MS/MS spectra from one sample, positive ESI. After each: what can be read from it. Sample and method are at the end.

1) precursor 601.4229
105.0701 / 96 [C8H9+]; 119.0843 / 101; 121.1034 / 89; 131.0865 / 83 [C10H11+]; 133.1019 / 137 [C10H13+]; 135.0807 / 72 [C9H11O+]; 135.1156 / 88; 137.0951 / 65; 145.1023 / 181 [C11H13+]; 147.0807 / 175 [C10H11O+]; 147.1172 / 56 [C11H15+]; 151.0743 / 75; 157.1003 / 96; 159.1189 / 119; 161.1353 / 61; 163.1139 / 72; 165.0908 / 610 [C10H13O2+]; 166.0943 / 61; 169.1020 / 58 [C13H13+]; 171.1176 / 113 [C13H15+]; 181.1177 / 62; 183.1162 / 76 [C14H15+]; 185.1342 / 81; 187.1473 / 100; 189.1255 / 59; 195.1161 / 58 [C15H15+]; 203.1418 / 302; 207.1336 / 56; 209.1327 / 88 [C16H17+]; 221.1539 / 999 [C14H21O2+]; 222.1567 / 136; 223.1524 / 71; 247.1666 / 67; 267.1580 / 87 [C15H23O4+]; 287.1998 / 77 [C19H27O2+]; 352.2404 / 56.
Call: Composition C40H57O4+; not identified further. Class: Prenol lipids. Confidence 1.00. Elutes at 478 s.

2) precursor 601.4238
105.0703 / 264 [C8H9+]; 107.0871 / 187; 119.0867 / 425; 121.1008 / 321 [C9H13+]; 131.0859 / 430 [C10H11+]; 133.1014 / 586 [C10H13+]; 135.1152 / 171; 143.0866 / 316 [C11H11+]; 145.1014 / 999 [C11H13+]; 147.0806 / 132 [C10H11O+]; 147.1181 / 235; 149.1332 / 153 [C11H17+]; 155.0853 / 188 [C12H11+]; 157.1011 / 425 [C12H13+]; 158.1075 / 205; 159.1170 / 461 [C12H15+]; 161.0961 / 244 [C11H13O+]; 169.1007 / 359 [C13H13+]; 171.1187 / 320; 173.1317 / 319 [C13H17+]; 175.1481 / 465 [C13H19+]; 183.1187 / 302; 185.1331 / 283 [C14H17+]; 187.1487 / 239 [C14H19+]; 195.1177 / 201 [C15H15+]; 197.1316 / 337; 199.1478 / 222 [C15H19+]; 201.1616 / 198; 209.1335 / 236 [C16H17+]; 211.1474 / 278 [C16H19+]; 213.1644 / 159 [C16H21+]; 221.1546 / 239 [C14H21O2+]; 223.1482 / 330 [C17H19+]; 224.1575 / 148; 241.1579 / 215 [C17H21O+]; 507.4002 / 196 [C38H51+ (loss of C2H6O4)].
Call: Composition C40H57O4+; not identified further. Class: Prenol lipids. Confidence 1.00. Elutes at 473 s.

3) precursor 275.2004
95.0511 / 69; 95.0870 / 61; 103.0565 / 121; 105.0701 / 893 [C8H9+ (loss of C10H18O2)]; 107.0502 / 863 [C7H7O+ (loss of C11H20O)]; 107.0851 / 193 [C8H11+ (loss of C10H16O2)]; 109.1042 / 126; 117.0709 / 130 [C9H9+ (loss of C9H18O2)]; 119.0853 / 398 [C9H11+ (loss of C9H16O2)]; 121.0662 / 148; 121.0979 / 117; 129.0705 / 121 [C10H9+ (loss of C8H18O2)]; 130.0804 / 64; 131.0854 / 436 [C10H11+ (loss of C8H16O2)]; 133.1003 / 489; 134.1055 / 118; 135.0815 / 148 [C9H11O+ (loss of C9H16O)]; 141.0734 / 76; 145.0996 / 291; 147.1161 / 546 [C11H15+ (loss of C7H12O2)]; 148.1221 / 74; 149.0961 / 999 [C10H13O+ (loss of C8H14O)]; 150.0999 / 205; 159.1177 / 123 [C12H15+ (loss of C6H12O2)]; 160.1305 / 63; 161.1295 / 106; 163.1080 / 125; 167.0126 / 59; 171.1160 / 70 [C13H15+ (loss of C5H12O2)]; 173.1310 / 82; 179.1049 / 71; 187.1536 / 70; 188.1157 / 61; 229.1892 / 73; 247.1668 / 66; 275.2017 / 672 [precursor].
Call: Composition C18H27O2+; not identified further. Confidence 1.00. Elutes at 358 s.

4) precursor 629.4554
107.0865 / 163 [C8H11+]; 109.1012 / 128 [C8H13+]; 119.0866 / 223 [C9H11+]; 121.1010 / 119 [C9H13+]; 123.0790 / 101; 123.1182 / 109; 131.0830 / 100; 133.1016 / 228 [C10H13+]; 135.1167 / 143 [C10H15+]; 137.0964 / 112 [C9H13O+]; 145.1014 / 192 [C11H13+]; 147.1163 / 103 [C11H15+]; 151.0753 / 142 [C9H11O2+]; 151.1111 / 105 [C10H15O+]; 157.1002 / 165; 159.1155 / 119; 161.1324 / 179 [C12H17+]; 163.1114 / 301 [C11H15O+]; 165.0903 / 257 [C10H13O2+]; 171.1162 / 110 [C13H15+]; 173.1322 / 133 [C13H17+]; 175.1479 / 297 [C13H19+]; 181.1222 / 628 [C11H17O2+]; 187.1515 / 103; 189.1257 / 150; 197.1326 / 155 [C15H17+]; 199.1480 / 114 [C15H19+]; 203.1429 / 171 [C14H19O+]; 207.1395 / 150; 213.1664 / 134; 221.1534 / 999 [C14H21O2+]; 222.1556 / 104; 223.1501 / 98; 251.1653 / 150 [C15H23O3+]; 317.2151 / 150; 629.4539 / 248 [precursor].
Call: Composition C42H61O4+; not identified further. Class: Prenol lipids. Confidence 0.93. Elutes at 460 s.

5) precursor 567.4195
95.0859 / 221 [C7H11+]; 105.0698 / 351 [C8H9+]; 107.0854 / 382 [C8H11+]; 109.1014 / 415 [C8H13+]; 119.0856 / 771 [C9H11+]; 121.1003 / 800; 131.0851 / 289 [C10H11+]; 133.1014 / 873 [C10H13+]; 135.1167 / 456 [C10H15+]; 143.0853 / 474 [C11H11+]; 145.1007 / 949 [C11H13+]; 147.1168 / 486 [C11H15+]; 149.1335 / 254 [C11H17+]; 157.1015 / 731 [C12H13+]; 158.1079 / 222; 159.1165 / 723 [C12H15+]; 161.1313 / 220; 169.1011 / 416 [C13H13+]; 171.1161 / 622 [C13H15+]; 173.1319 / 539 [C13H17+]; 175.1478 / 551 [C13H19+]; 181.1018 / 231 [C14H13+]; 183.1161 / 434 [C14H15+]; 185.1326 / 426 [C14H17+]; 187.1472 / 330; 195.1167 / 305 [C15H15+]; 197.1319 / 540 [C15H17+]; 199.1484 / 287 [C15H19+]; 201.1625 / 242; 209.1321 / 383 [C16H17+]; 211.1476 / 450 [C16H19+]; 221.1333 / 306 [C17H17+]; 223.1491 / 316 [C17H19+]; 265.2520 / 307 [C18H33O+]; 309.2779 / 999 [C20H37O2+]; 310.2843 / 374.
Call: Ion C40H55O2+, likely [M+H]+ of C40H54O2; structure open. Class: Prenol lipids. Confidence 0.82. Elutes at 467 s.
Structure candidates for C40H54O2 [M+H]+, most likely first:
- Diatoxanthin, CC(C#CC1=C(C)CC(O)CC1(C)C)=CC=CC(C)=CC=CC=C(C)C=CC=C(C)C=CC1=C(C)CC(O)CC1(C)C 0.10
- not listed 0.90

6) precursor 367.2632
105.0714 / 537; 107.0861 / 200 [C8H11+]; 109.0639 / 160 [C7H9O+]; 109.1020 / 148 [C8H13+]; 119.0839 / 275; 121.1015 / 307 [C9H13+]; 128.0625 / 187 [C10H8+•]; 129.0710 / 168; 130.0765 / 157; 131.0855 / 503 [C10H11+]; 133.1020 / 548 [C10H13+]; 135.1169 / 180 [C10H15+]; 142.0764 / 333; 143.0853 / 539 [C11H11+]; 144.0924 / 214; 145.1011 / 999 [C11H13+]; 146.1028 / 195; 147.1165 / 197 [C11H15+]; 155.0866 / 343 [C12H11+]; 157.1016 / 361 [C12H13+]; 158.1079 / 232; 159.1173 / 378 [C12H15+]; 161.0955 / 393 [C11H13O+]; 162.0996 / 174; 168.0935 / 157 [C13H12+•]; 169.0995 / 188; 171.1185 / 230; 173.1315 / 316; 182.1103 / 238; 183.1173 / 505 [C14H15+ (loss of C11H20O2)]; 185.1334 / 232 [C14H17+ (loss of C11H18O2)]; 187.1494 / 151; 196.1244 / 251 [C15H16+•]; 197.1316 / 283; 199.1464 / 176; 209.1335 / 166 [C16H17+ (loss of C9H18O2)].
Call: Composition C25H35O2+; not identified further. Class: Prenol lipids. Confidence 0.97. Elutes at 406 s.

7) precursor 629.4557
107.0863 / 100 [C8H11+]; 109.1010 / 175 [C8H13+]; 119.0862 / 198 [C9H11+]; 121.1020 / 112 [C9H13+]; 133.1003 / 126; 137.0965 / 152 [C9H13O+]; 145.1017 / 273 [C11H13+]; 147.0816 / 99; 147.1164 / 138 [C11H15+]; 151.0753 / 210 [C9H11O2+]; 159.1162 / 155 [C12H15+]; 163.1119 / 268 [C11H15O+]; 165.0911 / 403 [C10H13O2+]; 171.1166 / 112 [C13H15+]; 173.1330 / 141 [C13H17+]; 175.1478 / 170 [C13H19+]; 177.1264 / 167; 181.1220 / 440 [C11H17O2+]; 183.1182 / 111; 185.1355 / 100; 189.1272 / 148 [C13H17O+]; 197.1310 / 121; 199.1524 / 100; 203.1431 / 259 [C14H19O+]; 207.1370 / 169; 209.1317 / 99 [C16H17+]; 213.1644 / 122 [C16H21+]; 221.1542 / 999 [C14H21O2+]; 222.1574 / 160; 251.1660 / 141; 277.1798 / 104 [C17H25O3+]; 317.2133 / 110; 356.2365 / 108 [C23H32O3+•]; 357.2458 / 98; 370.2505 / 113 [C24H34O3+•]; 629.4562 / 409 [precursor].
Call: Composition C42H61O4+; not identified further. Class: Prenol lipids. Confidence 0.93. Elutes at 459 s.

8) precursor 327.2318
95.0493 / 218 [C6H7O+]; 95.0839 / 197; 105.0698 / 589 [C8H9+]; 107.0852 / 291 [C8H11+]; 109.1014 / 188 [C8H13+]; 117.0702 / 230 [C9H9+]; 119.0855 / 662 [C9H11+]; 120.0906 / 165; 121.1010 / 205 [C9H13+]; 129.0695 / 274 [C10H9+ (loss of C12H22O2)]; 131.0855 / 501 [C10H11+ (loss of C12H20O2)]; 133.1010 / 678 [C10H13+ (loss of C12H18O2)]; 142.0760 / 195; 143.0860 / 480 [C11H11+ (loss of C11H20O2)]; 144.0926 / 272 [C11H12+•]; 145.1004 / 999 [C11H13+ (loss of C11H18O2)]; 147.1168 / 263 [C11H15+ (loss of C11H16O2)]; 155.0853 / 218 [C12H11+ (loss of C10H20O2)]; 156.0937 / 293 [C12H12+•]; 157.1011 / 613 [C12H13+ (loss of C10H18O2)]; 158.1083 / 180 [C12H14+•]; 159.1170 / 651 [C12H15+ (loss of C10H16O2)]; 160.1239 / 168 [C12H16+•]; 161.0969 / 178 [C11H13O+ (loss of C11H18O)]; 169.1006 / 220 [C13H13+ (loss of C9H18O2)]; 170.1085 / 212 [C13H14+•]; 171.1177 / 522 [C13H15+ (loss of C9H16O2)]; 173.1320 / 262 [C13H17+ (loss of C9H14O2)]; 175.1511 / 228; 183.1165 / 256 [C14H15+ (loss of C8H16O2)]; 185.1320 / 248 [C14H17+ (loss of C8H14O2)]; 187.1494 / 208; 197.1314 / 276; 199.1477 / 256 [C15H19+ (loss of C7H12O2)]; 209.1326 / 195 [C16H17+ (loss of C6H14O2)]; 211.1481 / 235 [C16H19+ (loss of C6H12O2)].
Call: Composition C22H31O2+; not identified further. Confidence 1.00. Elutes at 364 s.

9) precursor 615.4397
107.0860 / 242 [C8H11+]; 111.0824 / 217; 119.0858 / 295 [C9H11+]; 121.1012 / 297 [C9H13+]; 123.0804 / 261 [C8H11O+]; 131.0866 / 256 [C10H11+]; 133.1017 / 358 [C10H13+]; 135.1171 / 288 [C10H15+]; 145.1010 / 536 [C11H13+]; 147.1165 / 264 [C11H15+]; 151.0753 / 758 [C9H11O2+]; 151.1124 / 216 [C10H15O+]; 157.1019 / 351 [C12H13+]; 159.1170 / 328 [C12H15+]; 161.0974 / 445; 163.1131 / 319; 165.0918 / 335 [C10H13O2+]; 171.1161 / 309 [C13H15+]; 175.1483 / 198 [C13H19+]; 181.1221 / 323 [C11H17O2+]; 185.1318 / 198 [C14H17+]; 189.1280 / 318 [C13H17O+]; 193.1228 / 404 [C12H17O2+]; 197.1324 / 203 [C15H17+]; 203.1445 / 296; 207.1373 / 613 [C13H19O2+]; 209.1300 / 250; 211.1324 / 999 [C12H19O3+]; 221.1537 / 702 [C14H21O2+]; 251.1674 / 212; 265.1935 / 225; 277.1809 / 258 [C17H25O3+]; 303.1935 / 197; 517.3884 / 258; 539.2383 / 236; 615.4401 / 416 [precursor].
Call: Composition C41H59O4+; not identified further. Class: Prenol lipids. Confidence 0.97. Elutes at 457 s.

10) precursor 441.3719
107.0882 / 140; 109.1006 / 388 [C8H13+]; 121.1009 / 185 [C9H13+]; 123.1157 / 139; 133.1027 / 197; 135.1177 / 106 [C10H15+]; 145.1036 / 119; 147.1143 / 181; 149.0989 / 102; 149.1319 / 294 [C11H17+]; 159.1173 / 191 [C12H15+]; 163.1507 / 178; 171.1163 / 120 [C13H15+]; 173.1318 / 240 [C13H17+]; 175.1484 / 175 [C13H19+]; 177.1634 / 94 [C13H21+]; 183.1175 / 97 [C14H15+]; 185.1282 / 94; 187.1486 / 340 [C14H19+]; 191.1779 / 219; 199.1486 / 125 [C15H19+]; 201.1620 / 229; 203.1782 / 138; 205.1916 / 451; 213.1646 / 134 [C16H21+]; 215.1790 / 111 [C16H23+]; 217.1597 / 110 [C15H21O+]; 219.1736 / 209 [C15H23O+]; 253.1984 / 128; 299.2711 / 122; 300.2730 / 104; 393.3505 / 234 [C29H45+ (loss of CH4O2)]; 394.3571 / 98; 411.3627 / 999 [C29H47O+ (loss of CH2O)]; 412.3654 / 152; 441.3760 / 178 [precursor].
Call: Composition C30H49O2+; not identified further. Confidence 1.00. Elutes at 477 s.

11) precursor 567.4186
105.0714 / 460; 107.0857 / 295 [C8H11+]; 109.1031 / 308; 119.0856 / 764 [C9H11+]; 121.1004 / 424 [C9H13+]; 131.0862 / 372 [C10H11+]; 133.1013 / 999 [C10H13+]; 135.1171 / 998 [C10H15+]; 143.0854 / 445 [C11H11+]; 145.1008 / 900 [C11H13+]; 147.1179 / 566 [C11H15+]; 157.1034 / 622; 159.1180 / 919; 161.1324 / 350 [C12H17+]; 169.1025 / 309; 170.1082 / 248 [C13H14+•]; 171.1169 / 521 [C13H15+]; 173.1313 / 672; 175.1470 / 952; 183.1155 / 499; 185.0956 / 244 [C13H13O+]; 185.1316 / 570; 187.1466 / 550; 195.1178 / 489 [C15H15+]; 197.1324 / 731 [C15H17+]; 199.1482 / 515 [C15H19+]; 201.1628 / 397; 207.1148 / 261; 209.1343 / 468; 211.1481 / 684 [C16H19+]; 213.1648 / 405 [C16H21+]; 221.1307 / 275; 223.1489 / 370 [C17H19+]; 225.1632 / 305 [C17H21+]; 234.1467 / 240; 249.1637 / 257 [C19H21+].
Call: Composition C40H55O2+; not identified further. Class: Prenol lipids. Confidence 1.00. Elutes at 452 s.

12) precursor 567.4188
105.0702 / 213 [C8H9+]; 107.0847 / 274 [C8H11+]; 109.1011 / 298 [C8H13+]; 119.0868 / 721; 121.1011 / 505 [C9H13+]; 131.0861 / 403 [C10H11+]; 133.1012 / 819 [C10H13+]; 135.1175 / 352 [C10H15+]; 143.0850 / 407 [C11H11+]; 144.0918 / 258; 145.1010 / 999 [C11H13+]; 147.1169 / 383 [C11H15+]; 156.0935 / 189 [C12H12+•]; 157.1005 / 800 [C12H13+]; 159.1163 / 884 [C12H15+]; 160.1202 / 196; 161.1333 / 510 [C12H17+]; 169.1013 / 344 [C13H13+]; 171.1174 / 562 [C13H15+]; 173.1319 / 635 [C13H17+]; 175.1480 / 644 [C13H19+]; 183.1165 / 715 [C14H15+]; 185.1313 / 568; 187.1480 / 286 [C14H19+]; 195.1169 / 317 [C15H15+]; 197.1319 / 709 [C15H17+]; 199.1466 / 272; 209.1314 / 596; 211.1483 / 302 [C16H19+]; 221.1324 / 189 [C17H17+]; 223.1460 / 484; 224.1537 / 196; 225.1625 / 235; 235.1481 / 210 [C18H19+]; 239.1797 / 204 [C18H23+]; 249.1639 / 220 [C19H21+].
Call: Composition C40H55O2+; not identified further. Class: Prenol lipids. Confidence 1.00. Elutes at 455 s.

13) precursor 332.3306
197.1337 / 45; 240.2680 / 999 [C16H34N+ (loss of C7H8)]; 241.2713 / 216; 332.3310 / 828 [precursor].
Call: Benzyl-dimethyl-tetradecylammonium, CCCCCCCCCCCCCC[N+](C)(C)Cc1ccccc1 or a close isomer (C23H42N, [M]+). Class: Benzene and substituted derivatives. Confidence 1.00. Elutes at 394 s.
Structure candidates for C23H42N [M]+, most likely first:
- Benzyl-dimethyl-tetradecylammonium, CCCCCCCCCCCCCC[N+](C)(C)Cc1ccccc1 0.47
- not listed 0.53

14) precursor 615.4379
95.0886 / 283; 105.0710 / 448 [C8H9+]; 107.0850 / 718 [C8H11+]; 119.0866 / 582 [C9H11+]; 121.1005 / 581 [C9H13+]; 131.0858 / 360 [C10H11+]; 133.1011 / 999 [C10H13+]; 143.0862 / 436 [C11H11+]; 145.1010 / 921 [C11H13+]; 147.0798 / 275; 147.1167 / 639 [C11H15+]; 149.0963 / 532 [C10H13O+]; 156.0955 / 303; 157.1020 / 854 [C12H13+]; 159.0797 / 272; 159.1165 / 534 [C12H15+]; 161.0955 / 337 [C11H13O+]; 163.1127 / 552 [C11H15O+]; 167.1060 / 404; 171.1170 / 585 [C13H15+]; 173.1327 / 639 [C13H17+]; 175.1499 / 442; 181.1221 / 337; 183.1158 / 472; 185.1294 / 560; 187.1502 / 296; 189.1251 / 320; 191.1425 / 493 [C13H19O+]; 197.1317 / 634; 199.1480 / 288 [C15H19+]; 209.1326 / 709 [C16H17+]; 211.1486 / 326 [C16H19+]; 221.1572 / 467; 223.1474 / 388 [C17H19+]; 233.1533 / 338 [C15H21O2+]; 309.2792 / 286.
Call: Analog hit: Antheraxanthin | CC(C=CC=C(C)C=CC1=C(C)CC(O)CC1(C)C)=CC=CC=C(C)C=CC=C(C)C=CC12OC1(C)CC(O)CC2(C)C | [M+H]+ | delta +30.0106 | +CH2O. (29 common, 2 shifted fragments) Likely C41H58O4, observed as [M+H]+. The formula is firmer than the structure. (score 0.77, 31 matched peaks). Elutes at 422 s.

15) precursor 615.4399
119.0850 / 340 [C9H11+]; 121.1013 / 328 [C9H13+]; 131.0847 / 192 [C10H11+]; 133.1006 / 650 [C10H13+]; 135.1161 / 193 [C10H15+]; 145.1020 / 382 [C11H13+]; 147.1157 / 282; 151.0752 / 649 [C9H11O2+]; 157.1021 / 288 [C12H13+]; 159.1175 / 297 [C12H15+]; 161.0960 / 314 [C11H13O+]; 163.1121 / 211 [C11H15O+]; 165.0908 / 414 [C10H13O2+]; 169.1016 / 184 [C13H13+]; 171.1165 / 257 [C13H15+]; 173.1331 / 192 [C13H17+]; 175.1116 / 180 [C12H15O+]; 175.1475 / 249 [C13H19+]; 181.1193 / 219; 183.1174 / 203 [C14H15+]; 185.1347 / 175; 189.1278 / 372 [C13H17O+]; 193.1222 / 486 [C12H17O2+]; 195.1152 / 219; 197.1326 / 265 [C15H17+]; 203.1435 / 461 [C14H19O+]; 207.1377 / 525 [C13H19O2+]; 209.1315 / 270; 211.1332 / 727 [C12H19O3+]; 221.1533 / 999 [C14H21O2+]; 223.1501 / 210; 251.1650 / 241 [C15H23O3+]; 277.1796 / 332 [C17H25O3+]; 517.3883 / 382; 583.4125 / 236 [C40H55O3+ (loss of CH4O)]; 615.4392 / 490 [precursor].
Call: Composition C41H59O4+; not identified further. Class: Prenol lipids. Confidence 0.97. Elutes at 459 s.

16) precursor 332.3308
240.2690 / 999 [C16H34N+ (loss of C7H8)]; 241.2708 / 108; 332.3311 / 615.
Call: Benzyl-dimethyl-tetradecylammonium, CCCCCCCCCCCCCC[N+](C)(C)Cc1ccccc1 or a close isomer (C23H42N, [M]+). Class: Benzene and substituted derivatives. Confidence 1.00. Elutes at 397 s.
Structure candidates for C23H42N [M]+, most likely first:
- Benzyl-dimethyl-tetradecylammonium, CCCCCCCCCCCCCC[N+](C)(C)Cc1ccccc1 0.47
- benzyl-dodecyl-diethylazanium, CCCCCCCCCCCC[N+](CC)(CC)Cc1ccccc1 0.03
- not listed 0.50

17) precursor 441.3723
95.0861 / 35 [C7H11+]; 107.0846 / 21; 109.1015 / 41 [C8H13+]; 119.0857 / 25 [C9H11+]; 121.1016 / 57 [C9H13+]; 123.1181 / 23; 133.1014 / 46 [C10H13+]; 135.1165 / 67 [C10H15+]; 137.1330 / 29 [C10H17+]; 147.1164 / 31 [C11H15+]; 149.0957 / 54 [C10H13O+]; 149.1319 / 41 [C11H17+]; 159.1174 / 22; 161.1324 / 33 [C12H17+]; 163.1477 / 19 [C12H19+]; 173.1316 / 23; 175.1470 / 35; 177.1641 / 47 [C13H21+]; 187.1476 / 28 [C14H19+]; 189.1638 / 79 [C14H21+]; 191.1793 / 60 [C14H23+]; 201.1633 / 17; 203.1783 / 37; 205.1951 / 29; 207.1734 / 22; 215.1790 / 51 [C16H23+]; 217.1591 / 19; 217.1947 / 18; 231.1756 / 17; 233.1895 / 67 [C16H25O+]; 235.1693 / 65 [C15H23O2+]; 269.2245 / 22; 287.2372 / 146 [C20H31O+ (loss of C10H18O)]; 288.2409 / 25; 423.3611 / 42 [C30H47O+ (loss of H2O)]; 441.3723 / 999 [precursor].
Call: Level 3: C30H48O2 | [M+H]+ | 11-oxo-alpha-amyrin or isomer | CC12CCC(C)C(C)C1C1=CC(=O)C3C4(C)CCC(O)C(C)(C)C4CCC3(C)C1(C)CC2. Compound class: Lipids and lipid-like molecules > Prenol lipids. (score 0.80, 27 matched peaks). Elutes at 489 s.

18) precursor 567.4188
105.0707 / 492 [C8H9+]; 107.0861 / 309 [C8H11+]; 119.0855 / 579 [C9H11+]; 121.1012 / 581 [C9H13+]; 131.0857 / 374 [C10H11+]; 133.1015 / 907 [C10H13+]; 135.1168 / 621 [C10H15+]; 143.0859 / 391 [C11H11+]; 145.1012 / 999 [C11H13+]; 147.1181 / 452; 157.1016 / 705 [C12H13+]; 159.1170 / 613 [C12H15+]; 161.1328 / 362 [C12H17+]; 169.1017 / 313 [C13H13+]; 171.1169 / 537 [C13H15+]; 173.1322 / 421 [C13H17+]; 175.1479 / 679 [C13H19+]; 183.1168 / 499 [C14H15+]; 185.1325 / 618 [C14H17+]; 187.1474 / 366 [C14H19+]; 195.1163 / 354 [C15H15+]; 196.1217 / 247; 197.1332 / 576 [C15H17+]; 199.1482 / 380 [C15H19+]; 201.1634 / 186 [C15H21+]; 203.1422 / 239 [C14H19O+]; 209.1321 / 450 [C16H17+]; 210.1383 / 198; 211.1483 / 409 [C16H19+]; 213.1636 / 177 [C16H21+]; 221.1320 / 236 [C17H17+]; 223.1464 / 407; 224.1539 / 195; 225.1645 / 188 [C17H21+]; 253.1955 / 202 [C19H25+]; 345.2561 / 189.
Call: Ion C40H55O2+, likely [M+H]+ of C40H54O2; structure open. Class: Prenol lipids. Confidence 0.85. Elutes at 464 s.

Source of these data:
Sample origin: Acer (maple)
Acquired on: maXis
Study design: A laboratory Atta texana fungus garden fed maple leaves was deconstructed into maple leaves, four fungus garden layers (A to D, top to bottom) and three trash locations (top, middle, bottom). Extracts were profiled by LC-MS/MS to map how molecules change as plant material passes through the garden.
Material: maple leaves
Method: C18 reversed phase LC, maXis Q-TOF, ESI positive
Extract: dichloromethane-methanol (2:1)
Title: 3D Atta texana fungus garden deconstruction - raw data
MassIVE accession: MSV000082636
